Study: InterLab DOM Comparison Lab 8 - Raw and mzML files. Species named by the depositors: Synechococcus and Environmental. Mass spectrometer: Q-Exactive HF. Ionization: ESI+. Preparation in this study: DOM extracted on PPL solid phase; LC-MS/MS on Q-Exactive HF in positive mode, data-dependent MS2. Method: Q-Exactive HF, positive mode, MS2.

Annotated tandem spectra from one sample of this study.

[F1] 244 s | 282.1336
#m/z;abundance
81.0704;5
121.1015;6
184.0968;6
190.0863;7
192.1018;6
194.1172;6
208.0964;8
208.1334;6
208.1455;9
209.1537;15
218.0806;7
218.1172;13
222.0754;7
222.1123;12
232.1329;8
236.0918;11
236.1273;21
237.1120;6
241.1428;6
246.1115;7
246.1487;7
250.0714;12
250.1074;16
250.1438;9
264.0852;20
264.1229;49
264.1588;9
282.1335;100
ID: Composition C14H20NO5+; not identified further. Confidence 0.99.
Fragment ions: 282.1335 precursor; 264.1229 C14H18NO4+ loss of H2O; 250.1074 C13H16NO4+ loss of CH4O; 237.1120 C13H17O4+ loss of CH3NO; 236.0918 C12H14NO4+ loss of C2H6O; 222.1123 C12H16NO3+ loss of C2H4O2; 218.1172 C13H16NO2+ loss of CH2O2 + H2O; 218.0806 C12H12NO3+ loss of C2H8O2; 208.1455 C13H20O2+•; 208.1334 C12H18NO2+ loss of C2H2O3; 208.0964 C11H14NO3+ loss of C3H6O2; 194.1172 C11H16NO2+ loss of C3H4O3; 192.1018 C11H14NO2+ loss of C3H6O3; 190.0863 C11H12NO2+ loss of C3H8O3; 184.0968 C9H14NO3+ loss of C5H6O2; 121.1015 C9H13+; 81.0704 C6H9+

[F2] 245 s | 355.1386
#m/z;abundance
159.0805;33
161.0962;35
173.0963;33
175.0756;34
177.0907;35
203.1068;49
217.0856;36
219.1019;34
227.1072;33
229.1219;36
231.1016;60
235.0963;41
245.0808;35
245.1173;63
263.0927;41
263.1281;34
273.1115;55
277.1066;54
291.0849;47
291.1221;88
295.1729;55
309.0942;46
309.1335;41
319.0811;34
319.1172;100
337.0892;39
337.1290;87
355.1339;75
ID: Ion C17H23O8+, likely [M+H]+ of C17H22O8; structure open. Confidence 0.95.
Fragment ions: 337.1290 C17H21O7+ loss of H2O; 319.1172 C17H19O6+ loss of 2 H2O; 309.1335 C16H21O6+ loss of CH2O2; 277.1066 C15H17O5+ loss of C2H6O3; 263.1281 C15H19O4+ loss of C2H4O4; 263.0927 C14H15O5+ loss of C3H8O3; 245.1173 C15H17O3+; 245.0808 C14H13O4+; 235.0963 C13H15O4+; 231.1016 C14H15O3+; 229.1219 C15H17O2+; 227.1072 C15H15O2+; 219.1019 C13H15O3+; 217.0856 C13H13O3+; 203.1068 C13H15O2+; 177.0907 C11H13O2+; 175.0756 C11H11O2+; 173.0963 C12H13O+; 161.0962 C11H13O+; 159.0805 C11H11O+

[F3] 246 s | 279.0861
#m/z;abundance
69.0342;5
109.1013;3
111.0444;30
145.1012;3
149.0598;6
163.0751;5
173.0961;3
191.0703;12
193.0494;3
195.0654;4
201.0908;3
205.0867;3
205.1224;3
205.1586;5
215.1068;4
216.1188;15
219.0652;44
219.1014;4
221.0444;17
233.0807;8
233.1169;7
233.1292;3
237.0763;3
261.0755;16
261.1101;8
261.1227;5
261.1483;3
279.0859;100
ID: Composition C14H15O6+; not identified further. Confidence 1.00.
Fragment ions: 279.0859 precursor; 261.0755 C14H13O5+ loss of H2O; 237.0763 C12H13O5+ loss of C2H2O; 233.0807 C13H13O4+ loss of CH2O2; 221.0444 C11H9O5+ loss of C3H6O; 219.0652 C12H11O4+ loss of C2H4O2; 205.0867 C12H13O3+ loss of C2H2O3; 201.0908 C13H13O2+ loss of CH2O4; 195.0654 C10H11O4+ loss of C4H4O2; 193.0494 C10H9O4+ loss of C4H6O2; 191.0703 C11H11O3+ loss of C3H4O3; 173.0961 C12H13O+; 163.0751 C10H11O2+; 149.0598 C9H9O2+; 145.1012 C11H13+; 111.0444 C6H7O2+; 69.0342 C4H5O+

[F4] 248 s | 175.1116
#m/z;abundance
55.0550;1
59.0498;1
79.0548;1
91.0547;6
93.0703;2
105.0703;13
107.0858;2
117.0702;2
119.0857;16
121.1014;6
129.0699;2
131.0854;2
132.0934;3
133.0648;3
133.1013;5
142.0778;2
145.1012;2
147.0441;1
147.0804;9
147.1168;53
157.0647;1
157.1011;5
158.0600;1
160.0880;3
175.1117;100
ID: Composition C12H15O+; not identified further. Confidence 1.00.
Fragment ions: 175.1117 precursor; 157.1011 C12H13+ loss of H2O; 147.1168 C11H15+ loss of CO; 147.0804 C10H11O+ loss of C2H4; 133.1013 C10H13+ loss of C2H2O; 133.0648 C9H9O+ loss of C3H6; 131.0854 C10H11+ loss of C2H4O; 121.1014 C9H13+ loss of C3H2O; 119.0857 C9H11+ loss of C3H4O; 117.0702 C9H9+ loss of C3H6O; 105.0703 C8H9+ loss of C4H6O; 93.0703 C7H9+ loss of C5H6O; 91.0547 C7H7+ loss of C5H8O

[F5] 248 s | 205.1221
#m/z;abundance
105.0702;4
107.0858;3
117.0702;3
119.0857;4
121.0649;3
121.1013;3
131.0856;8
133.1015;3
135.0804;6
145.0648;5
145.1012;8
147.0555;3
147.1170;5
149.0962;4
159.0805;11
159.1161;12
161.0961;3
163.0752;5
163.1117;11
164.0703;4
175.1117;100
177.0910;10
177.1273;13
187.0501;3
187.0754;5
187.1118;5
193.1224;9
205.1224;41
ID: Composition C13H17O2+; not identified further. Confidence 1.00.
Fragment ions: 205.1224 precursor; 187.1118 C13H15O+ loss of H2O; 177.1273 C12H17O+ loss of CO; 177.0910 C11H13O2+ loss of C2H4; 175.1117 C12H15O+ loss of CH2O; 163.1117 C11H15O+ loss of C2H2O; 163.0752 C10H11O2+ loss of C3H6; 159.0805 C11H11O+ loss of C2H6O; 147.1170 C11H15+ loss of C2H2O2; 145.1012 C11H13+ loss of C2H4O2; 145.0648 C10H9O+ loss of C3H8O; 135.0804 C9H11O+ loss of C4H6O; 131.0856 C10H11+ loss of C3H6O2; 119.0857 C9H11+ loss of C4H6O2

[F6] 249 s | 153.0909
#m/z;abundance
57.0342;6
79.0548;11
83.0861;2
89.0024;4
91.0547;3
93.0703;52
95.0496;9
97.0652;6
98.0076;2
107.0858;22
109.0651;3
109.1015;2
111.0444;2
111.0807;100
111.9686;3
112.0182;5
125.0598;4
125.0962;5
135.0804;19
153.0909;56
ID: Composition C9H13O2+; not identified further. Confidence 1.00.
Fragment ions: 153.0909 precursor; 135.0804 C9H11O+ loss of H2O; 125.0962 C8H13O+ loss of CO; 125.0598 C7H9O2+ loss of C2H4; 111.0807 C7H11O+ loss of C2H2O; 107.0858 C8H11+ loss of CH2O2; 97.0652 C6H9O+ loss of C3H4O; 95.0496 C6H7O+ loss of C3H6O; 93.0703 C7H9+ loss of C2H4O2; 79.0548 C6H7+ loss of C3H6O2; 57.0342 C3H5O+ loss of C6H8O

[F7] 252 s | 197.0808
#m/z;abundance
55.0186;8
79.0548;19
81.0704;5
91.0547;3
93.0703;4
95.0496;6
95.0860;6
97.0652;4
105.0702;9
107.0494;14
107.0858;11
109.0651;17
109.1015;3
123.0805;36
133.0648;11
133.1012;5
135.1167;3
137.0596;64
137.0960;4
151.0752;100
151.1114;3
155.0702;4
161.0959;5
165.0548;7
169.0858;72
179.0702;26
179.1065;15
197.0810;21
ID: Composition C10H13O4+; not identified further. Confidence 1.00.
Fragment ions: 197.0810 precursor; 179.0702 C10H11O3+ loss of H2O; 169.0858 C9H13O3+ loss of CO; 165.0548 C9H9O3+ loss of CH4O; 151.0752 C9H11O2+ loss of CH2O2; 137.0596 C8H9O2+ loss of C2H4O2; 133.0648 C9H9O+ loss of CH2O2 + H2O; 123.0805 C8H11O+ loss of C2H2O3; 109.0651 C7H9O+ loss of C3H4O3; 107.0858 C8H11+ loss of C2H2O4; 107.0494 C7H7O+ loss of C3H6O3; 105.0702 C8H9+ loss of C2H4O4; 95.0860 C7H11+; 95.0496 C6H7O+; 81.0704 C6H9+; 79.0548 C6H7+; 55.0186 C3H3O+

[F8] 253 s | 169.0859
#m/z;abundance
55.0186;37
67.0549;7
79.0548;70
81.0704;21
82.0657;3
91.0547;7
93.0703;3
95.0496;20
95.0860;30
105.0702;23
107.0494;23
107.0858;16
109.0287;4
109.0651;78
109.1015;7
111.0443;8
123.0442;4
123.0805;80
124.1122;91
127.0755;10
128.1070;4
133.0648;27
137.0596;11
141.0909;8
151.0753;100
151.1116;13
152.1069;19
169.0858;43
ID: Composition C9H13O3+; not identified further. Confidence 1.00. May be an in-source fragment of F7.
Fragment ions: 169.0858 precursor; 151.0753 C9H11O2+ loss of H2O; 141.0909 C8H13O2+ loss of CO; 137.0596 C8H9O2+ loss of CH4O; 133.0648 C9H9O+ loss of 2 H2O; 127.0755 C7H11O2+ loss of C2H2O; 123.0805 C8H11O+ loss of CH2O2; 111.0443 C6H7O2+ loss of C3H6O; 109.0651 C7H9O+ loss of C2H4O2; 109.0287 C6H5O2+ loss of C3H8O; 107.0858 C8H11+ loss of CH2O3; 107.0494 C7H7O+ loss of C2H6O2; 105.0702 C8H9+ loss of CH2O2 + H2O; 95.0860 C7H11+ loss of C2H2O3; 95.0496 C6H7O+ loss of C3H6O2; 91.0547 C7H7+ loss of C2H6O3; 81.0704 C6H9+ loss of C3H4O3; 79.0548 C6H7+ loss of C3H6O3; 67.0549 C5H7+; 55.0186 C3H3O+
